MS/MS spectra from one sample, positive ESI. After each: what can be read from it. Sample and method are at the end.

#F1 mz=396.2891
m/z 81.0698;14 C6H9+, 95.0855;13 C7H11+, 109.1008;12 C8H13+, 122.0599;100 C7H8NO+, 123.0434;18 C7H7O2+, 162.0910;15 C10H12NO+, 167.1068;40 C10H15O2+, 181.1216;15 C11H17O2+, 199.1325;31, 396.2903;18 C26H38NO2+ (precursor).
Result: Ion formula C26H38NO2+; adduct and structure open. (p = 0.99). tR 8.5 min.

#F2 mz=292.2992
m/z 84.0807;13 C5H10N+, 95.0855;3 C7H11+, 98.0961;16 C6H12N+, 290.2833;10, 292.2994;100 C20H38N+ (precursor).
Result: Ion formula C20H38N+; adduct and structure open. (p = 0.96). tR 8.6 min.

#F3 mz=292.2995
m/z 84.0806;13 C5H10N+, 95.0595;3, 95.0850;4 C7H11+, 98.0962;17 C6H12N+, 109.1008;4 C8H13+, 290.2847;11, 292.2992;100 C20H38N+ (precursor).
Result: Ion formula C20H38N+; adduct and structure open. (p = 0.96). tR 8.6 min.

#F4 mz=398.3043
m/z 81.0698;10 C6H9+, 95.0853;12 C7H11+, 107.0854;9 C8H11+, 109.1012;11 C8H13+, 122.0599;100 C7H8NO+, 123.0434;17 C7H7O2+, 123.0629;7, 162.0909;17 C10H12NO+, 396.2910;10, 398.3048;25 C26H40NO2+ (precursor).
Result: Ion formula C26H40NO2+; adduct and structure open. (p = 0.98). tR 8.7 min.

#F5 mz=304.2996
m/z 81.0695;2 C6H9+, 84.0806;25 C5H10N+, 95.0858;3 C7H11+, 98.0963;2 C6H12N+, 152.1425;2 C10H18N+, 304.2996;100 C21H38N+ (precursor).
Result: Ion formula C21H38N+; adduct and structure open. (p = 0.99). tR 8.7 min.

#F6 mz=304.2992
m/z 70.0649;1, 81.0696;2 C6H9+, 84.0806;35 C5H10N+, 85.0843;2, 93.0694;2 C7H9+, 95.0856;2 C7H11+, 107.0849;1 C8H11+, 109.1009;1, 152.1429;1 C10H18N+, 304.2997;100 C21H38N+ (precursor).
Result: Ion formula C21H38N+; adduct and structure open. (p = 0.99). tR 8.7 min.

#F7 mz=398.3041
m/z 81.0696;16 C6H9+, 95.0856;12 C7H11+, 109.1013;13 C8H13+, 121.1014;8 C9H13+, 122.0598;100 C7H8NO+, 123.0436;31 C7H7O2+, 162.0914;20 C10H12NO+, 163.0755;8 C10H11O2+, 188.1070;18 C12H14NO+, 398.3044;16 C26H40NO2+ (precursor).
Result: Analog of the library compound (CC(C)=CCCC(C)=CCCC(C)=CCC=C(C)CCc1cc(O)cc(O)c1O); mass difference -0.9840, +HN -O. That gives C26H39NO2 ([M+H]+). Treat the relationship as a lead only. tR 8.7 min.

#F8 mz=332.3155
m/z 81.0702;3 C6H9+, 95.0857;4 C7H11+, 296.2942;8 C19H38NO+, 314.3044;12 C19H40NO2+, 315.3069;3, 332.3156;100 C19H42NO3+ (precursor).
Result: Ion formula C19H42NO3+; adduct and structure open. (p = 0.99). tR 8.7 min.

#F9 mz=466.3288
m/z 95.0851;5 C7H11+, 150.0674;29, 163.0751;6 C10H11O2+, 168.0777;100 C5H15NO3P+, 169.0819;6, 187.0851;6, 242.1146;5 C8H21NO5P+, 448.3162;5 C23H47NO5P+, 463.3299;7, 466.3284;67 C23H49NO6P+ (precursor).
Result: Ion C23H49NO6P+, likely [M+H]+ of C23H48NO6P; structure open. (p = 0.84). tR 9.0 min.
Possible structures for C23H48NO6P [M+H]+ (probability): Stellettacholine b, CC(C)CCCCCCCCCC(C)C(=O)OCC(O)COP(=O)([O-])CC[N+](C)(C)C: 24%; CCCCCCCCCCCCCCC(=O)OCC(O)COP(=O)([O-])CC[N+](C)(C)C (in silico): 3%; none of these: 73%

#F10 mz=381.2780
m/z 81.0697;15 C6H9+, 95.0852;20 C7H11+, 109.1011;17 C8H13+, 122.0601;12, 123.0440;33 C7H7O2+, 137.1329;13 C10H17+, 161.0591;18 C10H9O2+, 163.0751;17 C10H11O2+, 189.0909;13 C12H13O2+, 381.2788;100 C26H37O2+ (precursor).
Result: Ion formula C26H37O2+; adduct and structure open. (p = 0.92). tR 9.0 min.

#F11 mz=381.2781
m/z 81.0697;22 C6H9+, 95.0853;22 C7H11+, 109.1010;17 C8H13+, 122.0598;13, 123.0438;45 C7H7O2+, 137.1320;13 C10H17+, 161.0592;19 C10H9O2+, 163.0750;22 C10H11O2+, 189.0905;21 C12H13O2+, 381.2792;100 C26H37O2+ (precursor).
Result: Ion formula C26H37O2+; adduct and structure open. Class: Prenol lipids. (p = 0.92). tR 9.1 min.

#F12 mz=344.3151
m/z 74.0597;47 C3H8NO+, 95.0856;5 C7H11+, 123.0442;4, 296.2950;6 C19H38NO+, 326.3055;5 C20H40NO2+, 344.3154;100 C20H42NO3+ (precursor).
Result: Ion formula C20H42NO3+; adduct and structure open. (p = 1.00). tR 9.4 min.

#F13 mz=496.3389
m/z 86.0963;10 C5H12N+, 104.1067;35 C5H14NO+, 124.9994;13 C2H6O4P+, 166.0627;4, 184.0729;100 C5H15NO4P+, 185.0761;6, 494.3261;4, 496.3396;82 C24H51NO7P+ (precursor).
Result: LPC 16:0, C24H50NO7P, [M+H]+; lysophosphatidylcholine by its class-specific fragments. tR 9.6 min.

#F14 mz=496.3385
m/z 86.0966;11 C5H12N+, 104.1063;46 C5H14NO+, 124.9996;16 C2H6O4P+, 138.0546;13 C7H8NO2+, 184.0726;100 C5H15NO4P+, 222.0868;7, 225.0863;5, 496.3394;85 C24H51NO7P+ (precursor).
Result: Fragments are those of a lysophosphatidylcholine. Mass fits LPC 16:0, C24H50NO7P, as [M+H]+. tR 9.7 min.

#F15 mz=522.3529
m/z 86.0960;6 C5H12N+, 99.0436;6 C5H7O2+, 124.9994;8 C2H6O4P+, 184.0727;100 C5H15NO4P+, 185.0751;5, 204.0882;4, 206.0682;3, 261.0858;3, 262.0938;3, 522.3524;31.
Result: Ion formula C26H53NO7P+; adduct and structure open. (p = 1.00). tR 10.0 min.

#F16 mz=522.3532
m/z 86.0961;7 C5H12N+, 99.0438;9 C5H7O2+, 124.9995;7 C2H6O4P+, 184.0727;100 C5H15NO4P+, 185.0759;5, 204.0881;5, 206.0676;3, 298.1927;3, 426.2332;4, 522.3521;23 C26H53NO7P+ (precursor).
Result: Ion formula C26H53NO7P+; adduct and structure open. (p = 1.00). tR 10.0 min.

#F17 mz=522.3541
m/z 86.0960;8 C5H12N+, 99.0436;12 C5H7O2+, 124.9992;7 C2H6O4P+, 184.0728;100 C5H15NO4P+, 185.0757;6, 204.0894;2, 206.0682;4, 298.1924;3, 426.2334;4, 522.3541;23.
Result: Ion formula C26H53NO7P+; adduct and structure open. (p = 1.00). tR 10.0 min.

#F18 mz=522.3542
m/z 86.0960;7 C5H12N+, 99.0441;14 C5H7O2+, 124.9995;8 C2H6O4P+, 184.0728;100 C5H15NO4P+, 185.0764;7, 206.0681;4, 298.1931;4, 426.2331;7, 522.3542;29 C26H53NO7P+ (precursor).
Result: Ion formula C26H53NO7P+; adduct and structure open. (p = 1.00). tR 10.1 min.

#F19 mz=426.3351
m/z 81.0697;12 C6H9+, 95.0854;8 C7H11+, 122.0596;9 C7H8NO+, 134.0592;11 C8H8NO+, 148.0748;9 C9H10NO+, 176.1064;22 C11H14NO+, 189.1140;7, 190.1223;8 C12H16NO+, 394.3102;100 C27H40NO+, 395.3138;33.
Result: Ion formula C28H44NO2+; adduct and structure open. (p = 1.00). tR 10.1 min.

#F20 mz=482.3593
m/z 86.0961;13 C5H12N+, 104.1065;69 C5H14NO+, 105.1099;4, 124.9992;19 C2H6O4P+, 166.0627;5 C5H13NO3P+, 184.0727;31 C5H15NO4P+, 327.2881;9, 339.2888;10, 480.3107;5, 482.3603;100 C24H53NO6P+ (precursor).
Result: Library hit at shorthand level: LPC O-16:0 | C24H52NO6P | [M+H]+. tR 10.1 min.

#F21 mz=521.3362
m/z 104.1065;11 C5H14NO+, 184.0727;24 C9H12O4+•, 204.0887;11 C11H12N2O2+•, 215.0806;7 C12H11N2O2+, 262.0945;8 C13H14N2O4+•, 287.1021;9 C15H15N2O4+, 301.1182;7 C16H17N2O4+, 316.1413;7 C17H20N2O4+•, 503.3280;9, 521.3372;100 C32H45N2O4+ (precursor).
Result: Formula only (level 4): ion C32H45N2O4+; adduct uncertain. tR 10.5 min.

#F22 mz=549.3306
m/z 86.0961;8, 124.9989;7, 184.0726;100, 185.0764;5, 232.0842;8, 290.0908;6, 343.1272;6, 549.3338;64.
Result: No confident match or formula. tR 11.0 min.

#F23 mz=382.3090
m/z 81.0696;10 C6H9+, 95.0854;9 C7H11+, 109.1009;5 C8H13+, 122.0596;100 C7H8NO+, 123.0435;7, 123.0628;7, 123.1162;5 C9H15+, 149.1325;4 C11H17+, 162.0910;10 C10H12NO+, 382.3103;31 C26H40NO+ (precursor).
Result: Ion C26H40NO+, likely [M+H]+ of C26H39NO; structure open. (p = 0.99). tR 11.0 min.
Possible structures for C26H39NO [M+H]+ (probability): CC(C)=CCCC(C)=CCCC(C)=CCCC1(C)CCc2cc(N)ccc2O1 (in silico): 12%; CC(C)=CCCC(C)=CCCC(C)=CCCC(C)=CCc1cc(N)ccc1O (in silico): 3%; none of these: 85%

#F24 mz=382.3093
m/z 81.0695;10 C6H9+, 95.0853;5 C7H11+, 109.1009;4 C8H13+, 122.0597;100 C7H8NO+, 123.0438;3, 123.0632;7, 149.1322;3, 162.0907;13 C10H12NO+, 176.1063;3, 382.3101;34 C26H40NO+ (precursor).
Result: Ion C26H40NO+, likely [M+H]+ of C26H39NO; structure open. (p = 0.99). tR 11.1 min.
Possible structures for C26H39NO [M+H]+ (probability): CC(C)=CCCC(C)=CCCC(C)=CCCC1(C)CCc2cc(N)ccc2O1 (in silico): 12%; CC(C)=CCCC(C)=CCCC(C)=CCCC(C)=CCc1cc(N)ccc1O (in silico): 3%; none of these: 85%

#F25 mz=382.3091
m/z 81.0696;9 C6H9+, 95.0853;5 C7H11+, 109.1005;3, 122.0595;100 C7H8NO+, 123.0440;3, 123.0628;7, 137.1318;3, 162.0907;13 C10H12NO+, 176.1064;3, 382.3103;35 C26H40NO+ (precursor).
Result: Ion C26H40NO+, likely [M+H]+ of C26H39NO; structure open. (p = 0.99). tR 11.1 min.
Possible structures for C26H39NO [M+H]+ (probability): CC(C)=CCCC(C)=CCCC(C)=CCCC1(C)CCc2cc(N)ccc2O1 (in silico): 12%; CC(C)=CCCC(C)=CCCC(C)=CCCC(C)=CCc1cc(N)ccc1O (in silico): 3%; none of these: 85%

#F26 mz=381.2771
m/z 95.0853;19 C7H11+, 105.0695;26 C8H9+, 107.0849;21 C8H11+, 109.1008;20 C8H13+, 123.0435;100 C7H7O2+, 135.1161;19 C10H15+, 147.1158;24 C11H15+, 189.1633;48 C14H21+, 202.1710;22 C15H22+•, 381.2782;65 C26H37O2+ (precursor).
Result: Ion formula C26H37O2+; adduct and structure open. (p = 0.92). tR 11.4 min.

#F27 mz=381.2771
m/z 105.0696;22 C8H9+, 107.0853;19 C8H11+, 109.1006;21 C8H13+, 123.0436;100 C7H7O2+, 135.1166;20 C10H15+, 147.1161;20 C11H15+, 159.1162;18 C12H15+, 189.1633;35 C14H21+, 202.1708;20 C15H22+•, 381.2784;73 C26H37O2+ (precursor).
Result: Ion formula C26H37O2+; adduct and structure open. Class: Prenol lipids. (p = 0.92). tR 11.4 min.

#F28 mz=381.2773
m/z 95.0856;19 C7H11+, 105.0695;23 C8H9+, 107.0850;18 C8H11+, 109.1007;21 C8H13+, 123.0436;100 C7H7O2+, 135.1165;17 C10H15+, 147.1166;17 C11H15+, 189.1631;35 C14H21+, 202.1711;22 C15H22+•, 381.2783;74 C26H37O2+ (precursor).
Result: Ion formula C26H37O2+; adduct and structure open. (p = 0.92). tR 11.4 min.

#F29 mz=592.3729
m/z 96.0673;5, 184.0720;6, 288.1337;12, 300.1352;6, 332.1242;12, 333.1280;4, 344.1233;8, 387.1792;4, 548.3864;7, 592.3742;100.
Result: No annotation. tR 11.4 min.

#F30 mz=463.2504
m/z 81.0695;25 C6H9+, 95.0851;54 C7H11+, 109.1008;45 C8H13+, 123.0435;57 C7H7O2+, 123.1164;35 C9H15+, 135.1161;26 C10H15+, 149.1320;25 C11H17+, 203.0012;28 C7H7O5S+, 217.0161;31 C8H9O5S+, 463.2507;100 C26H39O5S+ (precursor).
Result: Ion formula C26H39O5S+; adduct and structure open. (p = 0.96). tR 11.5 min.

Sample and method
Organism or sample type: Ircinia (sponge)
This injection: extract: dichloromethane-methanol (1:1); method: C18 reversed phase, positive ESI, Bruker ImpactII Qq-TOF; material: frozen sponge tissue; setting: Solomon Islands
Title: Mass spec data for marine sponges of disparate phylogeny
